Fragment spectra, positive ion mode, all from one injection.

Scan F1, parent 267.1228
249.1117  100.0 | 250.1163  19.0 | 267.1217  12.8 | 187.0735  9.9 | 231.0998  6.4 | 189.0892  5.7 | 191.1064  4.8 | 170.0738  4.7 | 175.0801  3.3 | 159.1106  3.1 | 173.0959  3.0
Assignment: C14H19O5+; most likely C14H18O5 as [M+H]+. No structure assigned. (p = 0.92). Eluted at 2.5 min.
Annotated peaks: 187.0735 = C12H11O2+; 189.0892 = C12H13O2+; 191.1064 = C12H15O2+; 231.0998 = C14H15O3+; 249.1117 = C14H17O4+; 267.1217 = precursor

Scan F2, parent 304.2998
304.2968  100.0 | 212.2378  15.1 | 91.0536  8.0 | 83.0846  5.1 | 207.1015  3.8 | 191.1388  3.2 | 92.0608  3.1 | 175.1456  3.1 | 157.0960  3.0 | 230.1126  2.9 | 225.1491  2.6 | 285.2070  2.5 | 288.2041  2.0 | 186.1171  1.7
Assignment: Composition C21H38N+; not identified further. Class: Benzene and substituted derivatives. (p = 0.99). Eluted at 5.9 min.
Annotated peaks: 83.0846 = C6H11+; 91.0536 = C7H7+; 212.2378 = C14H30N+; 304.2968 = precursor

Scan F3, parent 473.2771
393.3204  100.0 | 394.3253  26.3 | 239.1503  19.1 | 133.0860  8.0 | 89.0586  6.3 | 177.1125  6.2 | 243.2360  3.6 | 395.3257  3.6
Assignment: C21H45O9S+; most likely C21H44O9S as [M+H]+. No structure assigned. Class: Organic sulfuric acids and derivatives. (p = 0.91). Eluted at 5.7 min.
Structure candidates for C21H44O9S [M+H]+, most likely first: CCCCCCCCCCCOCCOCCOCCOCCOCCOS(=O)(=O)O (in silico): 20%; none of these: 80%
Annotated peaks: 89.0586 = C4H9O2+; 133.0860 = C6H13O3+; 177.1125 = C8H17O4+; 239.1503 = C10H23O6+; 393.3204 = C21H45O6+

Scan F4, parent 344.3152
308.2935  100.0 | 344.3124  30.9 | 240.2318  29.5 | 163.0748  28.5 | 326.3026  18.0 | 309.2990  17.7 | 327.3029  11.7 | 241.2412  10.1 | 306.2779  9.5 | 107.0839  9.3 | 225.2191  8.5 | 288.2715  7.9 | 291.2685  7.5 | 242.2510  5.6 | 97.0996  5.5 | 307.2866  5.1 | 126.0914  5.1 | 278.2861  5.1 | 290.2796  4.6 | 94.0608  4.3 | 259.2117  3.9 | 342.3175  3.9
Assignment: C20H42NO3+; most likely C20H41NO3 as [M+H]+. No structure assigned. (p = 0.93). Eluted at 5.5 min.
Annotated peaks: 126.0914 = C7H12NO+; 225.2191 = C15H29O+; 240.2318 = C15H30NO+; 278.2861 = C19H36N+; 291.2685 = C20H35O+; 308.2935 = C20H38NO+; 326.3026 = C20H40NO2+; 344.3124 = precursor

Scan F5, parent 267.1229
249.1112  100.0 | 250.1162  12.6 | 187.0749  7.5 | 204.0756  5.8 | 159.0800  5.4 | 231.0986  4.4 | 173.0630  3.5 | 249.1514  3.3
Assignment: C14H19O5+; most likely C14H18O5 as [M+H]+. No structure assigned. (p = 0.94). Eluted at 2.8 min.
Annotated peaks: 159.0800 = C11H11O+; 187.0749 = C12H11O2+; 249.1112 = C14H17O4+

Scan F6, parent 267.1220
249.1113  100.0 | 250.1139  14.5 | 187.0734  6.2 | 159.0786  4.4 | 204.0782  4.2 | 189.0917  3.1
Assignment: C14H19O5+; most likely C14H18O5 as [M+H]+. No structure assigned. (p = 0.97). Eluted at 2.7 min.
Annotated peaks: 249.1113 = C14H17O4+

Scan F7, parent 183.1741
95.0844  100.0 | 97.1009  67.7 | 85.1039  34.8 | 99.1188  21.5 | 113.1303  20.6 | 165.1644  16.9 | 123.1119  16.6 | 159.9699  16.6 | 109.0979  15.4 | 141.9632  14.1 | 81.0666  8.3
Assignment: C12H23O+; most likely C12H22O as [M+H]+. No structure assigned. (p = 0.99). Eluted at 6.3 min.
Structure candidates for C12H22O [M+H]+, most likely first: Geosmin, CC1CCCC2(C)CCCCC12O: 49%; 2,4,4,6-tetramethylbicyclo[4.2.0]octan-2-ol, CC1(C)CC(C)(O)C2CCC2(C)C1: 5%; 6-butyl-6-ethyl-4-methyl-2,5-dihydropyran, CCCCC1(CC)CC(C)=CCO1: 3%; none of these: 43%
Annotated peaks: 95.0844 = C7H11+; 97.1009 = C7H13+; 165.1644 = C12H21+

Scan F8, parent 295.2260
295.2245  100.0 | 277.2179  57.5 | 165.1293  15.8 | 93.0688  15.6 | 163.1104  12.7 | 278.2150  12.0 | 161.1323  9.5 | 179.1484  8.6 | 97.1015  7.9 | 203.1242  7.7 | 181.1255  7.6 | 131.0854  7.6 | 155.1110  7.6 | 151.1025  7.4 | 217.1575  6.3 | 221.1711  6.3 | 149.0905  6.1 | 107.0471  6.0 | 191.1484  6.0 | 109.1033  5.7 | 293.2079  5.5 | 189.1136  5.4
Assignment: Composition C18H31O3+; not identified further. (p = 0.99). Eluted at 5.6 min.
Annotated peaks: 93.0688 = C7H9+; 97.1015 = C7H13+; 131.0854 = C10H11+; 161.1323 = C12H17+; 163.1104 = C11H15O+; 217.1575 = C15H21O+; 277.2179 = C18H29O2+; 295.2245 = precursor

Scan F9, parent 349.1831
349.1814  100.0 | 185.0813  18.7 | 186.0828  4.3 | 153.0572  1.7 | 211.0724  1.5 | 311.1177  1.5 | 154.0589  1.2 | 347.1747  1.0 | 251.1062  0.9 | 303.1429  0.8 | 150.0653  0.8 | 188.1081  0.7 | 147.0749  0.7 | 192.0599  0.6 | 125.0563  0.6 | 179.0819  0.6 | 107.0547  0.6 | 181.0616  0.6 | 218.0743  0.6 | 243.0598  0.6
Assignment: Best structure, with high confidence: heptaethylene glycol, OCCOCCOCCOCCOCCOCCOCCO (C14H30O8, [M+Na]+). Class: Organooxygen compounds. Another ion of the same compound would help confirm this. (p = 0.93). Eluted at 2.3 min.
Annotated peaks: 185.0813 = C9H13O4+; 303.1429 = C12H24NaO7+; 349.1814 = precursor

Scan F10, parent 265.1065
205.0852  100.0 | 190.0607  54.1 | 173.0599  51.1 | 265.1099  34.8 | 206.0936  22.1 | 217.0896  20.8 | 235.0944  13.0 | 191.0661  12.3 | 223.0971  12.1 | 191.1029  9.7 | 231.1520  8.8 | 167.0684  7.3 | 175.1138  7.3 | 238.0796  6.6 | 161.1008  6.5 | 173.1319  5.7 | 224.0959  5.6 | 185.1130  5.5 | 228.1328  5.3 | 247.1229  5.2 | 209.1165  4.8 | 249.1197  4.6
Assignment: Composition C14H17O5+; not identified further. (p = 0.99). Eluted at 3.0 min.
Annotated peaks: 173.0599 = C11H9O2+; 205.0852 = C12H13O3+; 209.1165 = C12H17O3+; 223.0971 = C12H15O4+; 235.0944 = C13H15O4+

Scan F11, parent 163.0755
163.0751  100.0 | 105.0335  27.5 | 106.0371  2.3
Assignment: Composition C10H11O2+; not identified further. May be an in-source fragment. (p = 1.00). Eluted at 6.0 min.
Annotated peaks: 105.0335 = C7H5O+; 163.0751 = precursor

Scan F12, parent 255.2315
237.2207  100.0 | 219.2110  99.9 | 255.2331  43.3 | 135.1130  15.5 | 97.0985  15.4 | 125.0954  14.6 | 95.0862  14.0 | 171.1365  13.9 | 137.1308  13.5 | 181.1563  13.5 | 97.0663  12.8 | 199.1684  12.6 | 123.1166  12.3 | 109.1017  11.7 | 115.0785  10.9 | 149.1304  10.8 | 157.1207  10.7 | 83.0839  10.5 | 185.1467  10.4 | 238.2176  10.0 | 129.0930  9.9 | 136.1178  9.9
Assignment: Composition C16H31O2+; not identified further. Class: Lactones. (p = 1.00). Eluted at 6.0 min.
Structure candidates for C16H30O2 [M+H]+, most likely first: 5-Dodecyldihydro-2(3H)-furanone, CCCCCCCCCCCCC1CCC(=O)O1: 19%; 5-hexadecanolide, CCCCCCCCCCCC1CCCC(=O)O1: 10%; none of these: 71%
Annotated peaks: 95.0862 = C7H11+; 109.1017 = C8H13+; 123.1166 = C9H15+; 125.0954 = C8H13O+; 157.1207 = C9H17O2+; 171.1365 = C10H19O2+; 199.1684 = C12H23O2+; 219.2110 = C16H27+; 237.2207 = C16H29O+; 255.2331 = precursor

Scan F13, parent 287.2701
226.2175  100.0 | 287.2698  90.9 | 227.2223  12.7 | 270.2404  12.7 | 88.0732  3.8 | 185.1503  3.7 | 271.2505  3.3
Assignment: C16H35N2O2+; most likely C16H34N2O2 as [M+H]+. No structure assigned. (p = 0.99). Eluted at 4.6 min.
Structure candidates for C16H34N2O2 [M+H]+, most likely first: N-[2-(2-hydroxyethylamino)ethyl]dodecanamide, CCCCCCCCCCCC(=O)NCCNCCO: 47%; N-(2-aminoethyl)-N-(2-hydroxyethyl)dodecanamide, CCCCCCCCCCCC(=O)N(CCN)CCO: 5%; none of these: 48%
Annotated peaks: 226.2175 = C14H28NO+; 270.2404 = C16H32NO2+; 287.2698 = precursor

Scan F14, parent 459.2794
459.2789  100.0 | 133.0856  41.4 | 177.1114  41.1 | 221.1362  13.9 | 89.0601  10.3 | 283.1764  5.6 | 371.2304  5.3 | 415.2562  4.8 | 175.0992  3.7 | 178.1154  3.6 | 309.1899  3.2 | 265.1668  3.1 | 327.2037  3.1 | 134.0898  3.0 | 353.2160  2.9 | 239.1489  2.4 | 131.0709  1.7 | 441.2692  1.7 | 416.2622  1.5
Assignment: C20H42O11, seen as [M+H]+. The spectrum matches decaethylene glycol, OCCOCCOCCOCCOCCOCCOCCOCCOCCOCCO (MSI level 2). Compound class: Organooxygen compounds. Eluted at 2.7 min.
Annotated peaks: 89.0601 = C4H9O2+; 131.0709 = C6H11O3+; 133.0856 = C6H13O3+; 177.1114 = C8H17O4+; 221.1362 = C10H21O5+; 239.1489 = C10H23O6+; 283.1764 = C12H27O7+; 309.1899 = C14H29O7+; 353.2160 = C16H33O8+; 415.2562 = C18H39O10+; 441.2692 = C20H41O10+; 459.2789 = precursor

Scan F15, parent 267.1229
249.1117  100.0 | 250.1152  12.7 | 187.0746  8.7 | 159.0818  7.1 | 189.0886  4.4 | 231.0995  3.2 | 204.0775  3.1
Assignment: C14H19O5+; most likely C14H18O5 as [M+H]+. No structure assigned. (p = 0.97). Eluted at 2.8 min.
Annotated peaks: 187.0746 = C12H11O2+; 249.1117 = C14H17O4+

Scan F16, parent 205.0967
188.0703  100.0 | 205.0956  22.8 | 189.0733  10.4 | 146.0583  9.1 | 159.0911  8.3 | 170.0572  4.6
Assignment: [M+H]+ of Tryptophan (C11H12N2O2); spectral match. NC(Cc1c[nH]c2ccccc12)C(=O)O Could also be O=C(O)CNCc1c[nH]c2ccccc12. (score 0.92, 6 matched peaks). Eluted at 1.4 min.
Annotated peaks: 159.0911 = C10H11N2+; 188.0703 = C11H10NO2+; 205.0956 = precursor

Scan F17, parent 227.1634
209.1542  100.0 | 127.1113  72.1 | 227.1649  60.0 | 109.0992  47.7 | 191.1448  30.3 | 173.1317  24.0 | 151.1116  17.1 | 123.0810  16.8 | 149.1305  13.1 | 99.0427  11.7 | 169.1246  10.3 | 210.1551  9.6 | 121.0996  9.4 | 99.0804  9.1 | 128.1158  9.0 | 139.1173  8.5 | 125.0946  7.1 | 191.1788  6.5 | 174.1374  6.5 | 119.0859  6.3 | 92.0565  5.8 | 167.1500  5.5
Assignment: C13H23O3+; most likely C13H22O3 as [M+H]+. No structure assigned. (p = 0.94). Eluted at 2.9 min.
Annotated peaks: 99.0427 = C5H7O2+; 99.0804 = C6H11O+; 119.0859 = C9H11+; 121.0996 = C9H13+; 123.0810 = C8H11O+; 125.0946 = C8H13O+; 127.1113 = C8H15O+; 151.1116 = C10H15O+; 173.1317 = C13H17+; 209.1542 = C13H21O2+; 227.1649 = precursor

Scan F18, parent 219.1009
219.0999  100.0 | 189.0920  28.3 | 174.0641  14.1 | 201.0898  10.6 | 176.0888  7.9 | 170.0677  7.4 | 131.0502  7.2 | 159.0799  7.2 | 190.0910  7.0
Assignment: Composition C13H15O3+; not identified further. (p = 0.96). Eluted at 2.7 min.
Annotated peaks: 131.0502 = C9H7O+; 159.0799 = C11H11O+; 189.0920 = C12H13O2+; 201.0898 = C13H13O2+; 219.0999 = precursor

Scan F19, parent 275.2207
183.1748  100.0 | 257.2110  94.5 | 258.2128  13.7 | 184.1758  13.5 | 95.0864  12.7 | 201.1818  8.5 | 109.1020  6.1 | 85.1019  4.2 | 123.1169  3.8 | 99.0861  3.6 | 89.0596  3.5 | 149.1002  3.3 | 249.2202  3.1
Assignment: Lipid MG 12:0 (C15H30O4, [M+H]+); chains and positions are not fixed. (p = 0.92). Eluted at 5.8 min.
Annotated peaks: 85.1019 = C6H13+; 95.0864 = C7H11+; 109.1020 = C8H13+; 183.1748 = C12H23O+; 257.2110 = C15H29O3+

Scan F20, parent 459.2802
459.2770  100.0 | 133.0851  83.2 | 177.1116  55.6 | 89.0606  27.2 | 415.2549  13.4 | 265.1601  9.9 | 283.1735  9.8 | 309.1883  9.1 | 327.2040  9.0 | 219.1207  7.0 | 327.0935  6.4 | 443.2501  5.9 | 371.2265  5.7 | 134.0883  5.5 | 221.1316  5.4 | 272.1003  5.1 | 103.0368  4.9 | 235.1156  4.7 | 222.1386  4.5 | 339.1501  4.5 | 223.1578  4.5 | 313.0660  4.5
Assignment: Composition C20H43O11+; not identified further. Class: Organooxygen compounds. (p = 0.97). Eluted at 2.6 min.
Annotated peaks: 89.0606 = C4H9O2+; 133.0851 = C6H13O3+; 177.1116 = C8H17O4+; 219.1207 = C10H19O5+; 221.1316 = C17H17+; 235.1156 = C10H19O6+; 283.1735 = C12H27O7+; 309.1883 = C14H29O7+; 371.2265 = C16H35O9+; 415.2549 = C18H39O10+; 443.2501 = C19H39O11+; 459.2770 = precursor

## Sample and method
Species: Homo sapiens
Instrument: maXis
Preparation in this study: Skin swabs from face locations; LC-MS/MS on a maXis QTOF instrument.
Treatment: Colgate facial cleanser
Material: facial skin swab
Time: day 1, 8 hours after first use
Study: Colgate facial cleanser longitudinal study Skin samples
